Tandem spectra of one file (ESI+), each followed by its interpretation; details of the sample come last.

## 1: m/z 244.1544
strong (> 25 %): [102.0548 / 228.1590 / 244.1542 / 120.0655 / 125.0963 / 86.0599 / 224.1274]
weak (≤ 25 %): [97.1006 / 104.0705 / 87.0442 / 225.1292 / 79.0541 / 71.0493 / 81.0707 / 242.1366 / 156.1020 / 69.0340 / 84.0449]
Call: Composition C12H22NO4+; not identified further. Likely class: Carboxylic acids and derivatives. RT 356 s.
Assigned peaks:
m/z 69.0340 C4H5O+
m/z 71.0493 C4H7O+
m/z 79.0541 C6H7+
m/z 81.0707 C6H9+
m/z 84.0449 C4H6NO+
m/z 86.0599 C4H8NO+
m/z 87.0442 C4H7O2+
m/z 97.1006 C7H13+
m/z 102.0548 C4H8NO2+
m/z 104.0705 C4H10NO2+
m/z 120.0655 C4H10NO3+
m/z 125.0963 C8H13O+
m/z 156.1020 C8H14NO2+ loss of C4H8O2
m/z 244.1542 C12H22NO4+ precursor

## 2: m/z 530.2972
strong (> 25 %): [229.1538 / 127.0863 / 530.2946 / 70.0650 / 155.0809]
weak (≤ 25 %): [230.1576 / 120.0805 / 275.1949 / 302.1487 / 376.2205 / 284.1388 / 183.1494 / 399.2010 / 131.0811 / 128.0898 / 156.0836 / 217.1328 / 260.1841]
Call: Ion C27H40N5O6+, likely [M+H]+ of C27H39N5O6; structure open. Likely class: Polypeptides. RT 349 s.
Assigned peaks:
m/z 70.0650 C4H8N+
m/z 120.0805 C8H10N+
m/z 127.0863 C6H11N2O+
m/z 155.0809 C7H11N2O2+
m/z 229.1538 C11H21N2O3+
m/z 284.1388 C16H18N3O2+
m/z 302.1487 C16H20N3O3+
m/z 530.2946 C27H40N5O6+ precursor
Candidates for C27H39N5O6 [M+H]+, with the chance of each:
CCC(C)C(NC(=O)C1CCCN1C(=O)C(Cc1ccccc1)NC(=O)C1CCCN1C(=O)CN)C(=O)O: 0.49
CC(C)CC(NC(=O)C1CCCN1C(=O)C(Cc1ccccc1)NC(=O)C1CCCN1C(=O)CN)C(=O)O: 0.21
not listed: 0.30

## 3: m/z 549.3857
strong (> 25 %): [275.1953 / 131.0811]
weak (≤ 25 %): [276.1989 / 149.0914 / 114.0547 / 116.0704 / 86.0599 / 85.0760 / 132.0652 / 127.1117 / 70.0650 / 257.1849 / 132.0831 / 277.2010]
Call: Composition C26H53N4O8+; not identified further. RT 350 s.
Assigned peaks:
m/z 86.0599 C4H8NO+
m/z 114.0547 C5H8NO2+
m/z 116.0704 C5H10NO2+
m/z 131.0811 C5H11N2O2+
m/z 149.0914 C5H13N2O3+
m/z 275.1953 C13H27N2O4+

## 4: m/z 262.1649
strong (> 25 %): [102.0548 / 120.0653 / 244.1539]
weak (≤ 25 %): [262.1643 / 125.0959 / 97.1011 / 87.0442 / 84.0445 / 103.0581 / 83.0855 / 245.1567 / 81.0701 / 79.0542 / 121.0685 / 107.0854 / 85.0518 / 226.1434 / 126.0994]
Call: Ion C12H24NO5+, likely [M+H]+ of C12H23NO5; structure open. RT 358 s.
Assigned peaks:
m/z 83.0855 C6H11+
m/z 84.0445 C4H6NO+
m/z 87.0442 C4H7O2+
m/z 97.1011 C7H13+
m/z 102.0548 C4H8NO2+
m/z 120.0653 C4H10NO3+
m/z 125.0959 C8H13O+
m/z 244.1539 C12H22NO4+ loss of H2O
m/z 262.1643 C12H24NO5+ precursor

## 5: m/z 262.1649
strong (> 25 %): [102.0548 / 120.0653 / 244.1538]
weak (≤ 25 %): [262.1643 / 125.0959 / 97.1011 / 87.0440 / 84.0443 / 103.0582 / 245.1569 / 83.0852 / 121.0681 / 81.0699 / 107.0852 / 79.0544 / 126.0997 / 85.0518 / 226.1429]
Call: Ion C12H24NO5+, likely [M+H]+ of C12H23NO5; structure open. RT 355 s.
Assigned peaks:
m/z 84.0443 C4H6NO+
m/z 87.0440 C4H7O2+
m/z 97.1011 C7H13+
m/z 102.0548 C4H8NO2+
m/z 120.0653 C4H10NO3+
m/z 125.0959 C8H13O+
m/z 244.1538 C12H22NO4+ loss of H2O
m/z 262.1643 C12H24NO5+ precursor

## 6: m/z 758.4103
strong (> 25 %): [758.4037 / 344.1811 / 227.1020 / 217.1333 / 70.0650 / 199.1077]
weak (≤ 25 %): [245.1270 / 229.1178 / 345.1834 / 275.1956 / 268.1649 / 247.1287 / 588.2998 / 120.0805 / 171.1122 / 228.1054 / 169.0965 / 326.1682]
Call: Ion C37H56N7O10+, likely [M+H]+ of C37H55N7O10; structure open. Likely class: Carboxylic acids and derivatives. RT 353 s.
Assigned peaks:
m/z 70.0650 C4H8N+
m/z 120.0805 C8H10N+
m/z 169.0965 C8H13N2O2+
m/z 171.1122 C8H15N2O2+
m/z 199.1077 C9H15N2O3+
m/z 217.1333 C13H17N2O+
m/z 227.1020 C10H15N2O4+
m/z 229.1178 C10H17N2O4+
m/z 245.1270 C12H15N5O+•
m/z 247.1287 C10H19N2O5+
m/z 268.1649 C13H22N3O3+
m/z 275.1956 C13H27N2O4+
m/z 758.4037 C37H56N7O10+ precursor
Candidates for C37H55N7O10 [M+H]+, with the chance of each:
CC(NC(=O)C(N)C(C)C)C(=O)N1CCCC1C(=O)NC(Cc1ccccc1)C(=O)N1CCCC1C(=O)NC(CCC(=O)O)C(=O)NC(C(=O)O)C(C)C (in silico): 0.19
not listed: 0.81

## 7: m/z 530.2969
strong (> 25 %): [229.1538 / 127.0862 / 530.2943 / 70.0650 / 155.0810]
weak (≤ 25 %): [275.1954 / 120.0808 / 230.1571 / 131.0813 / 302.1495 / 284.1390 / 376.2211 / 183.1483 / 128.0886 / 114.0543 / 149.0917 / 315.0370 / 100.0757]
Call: Ion C27H40N5O6+, likely [M+H]+ of C27H39N5O6; structure open. Likely class: Polypeptides. RT 351 s.
Assigned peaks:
m/z 70.0650 C4H8N+
m/z 120.0808 C8H10N+
m/z 127.0862 C6H11N2O+
m/z 131.0813 C5H11N2O2+
m/z 155.0810 C7H11N2O2+
m/z 183.1483 C10H19N2O+
m/z 229.1538 C11H21N2O3+
m/z 275.1954 C13H27N2O4+
m/z 284.1390 C16H18N3O2+
m/z 302.1495 C16H20N3O3+
m/z 376.2211 C20H30N3O4+
m/z 530.2943 C27H40N5O6+ precursor
Candidates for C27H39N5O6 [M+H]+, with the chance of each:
CCC(C)C(NC(=O)C1CCCN1C(=O)C(Cc1ccccc1)NC(=O)C1CCCN1C(=O)CN)C(=O)O: 0.49
CC(C)CC(NC(=O)C1CCCN1C(=O)C(Cc1ccccc1)NC(=O)C1CCCN1C(=O)CN)C(=O)O: 0.21
not listed: 0.30

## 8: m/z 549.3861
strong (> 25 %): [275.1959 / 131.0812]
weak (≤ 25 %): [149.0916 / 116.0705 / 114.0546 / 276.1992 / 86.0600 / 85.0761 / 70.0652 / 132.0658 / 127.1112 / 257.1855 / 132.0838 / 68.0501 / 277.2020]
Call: Composition C26H53N4O8+; not identified further. Likely class: Carboxylic acids and derivatives. RT 352 s.
Assigned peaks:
m/z 85.0761 C4H9N2+
m/z 86.0600 C4H8NO+
m/z 114.0546 C5H8NO2+
m/z 116.0705 C5H10NO2+
m/z 131.0812 C5H11N2O2+
m/z 149.0916 C5H13N2O3+
m/z 275.1959 C13H27N2O4+

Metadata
Organism or sample type: Burkholderia cenocepacia
Instrument: impact II
Preparation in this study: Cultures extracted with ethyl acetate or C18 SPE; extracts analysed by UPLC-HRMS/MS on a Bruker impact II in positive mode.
Run details: genotype: hmgA mutant (pyomelanin-producing); extract: C18 SPE; medium: M9 minimal medium; strain: K56-2; method: positive mode, impact II
Dataset: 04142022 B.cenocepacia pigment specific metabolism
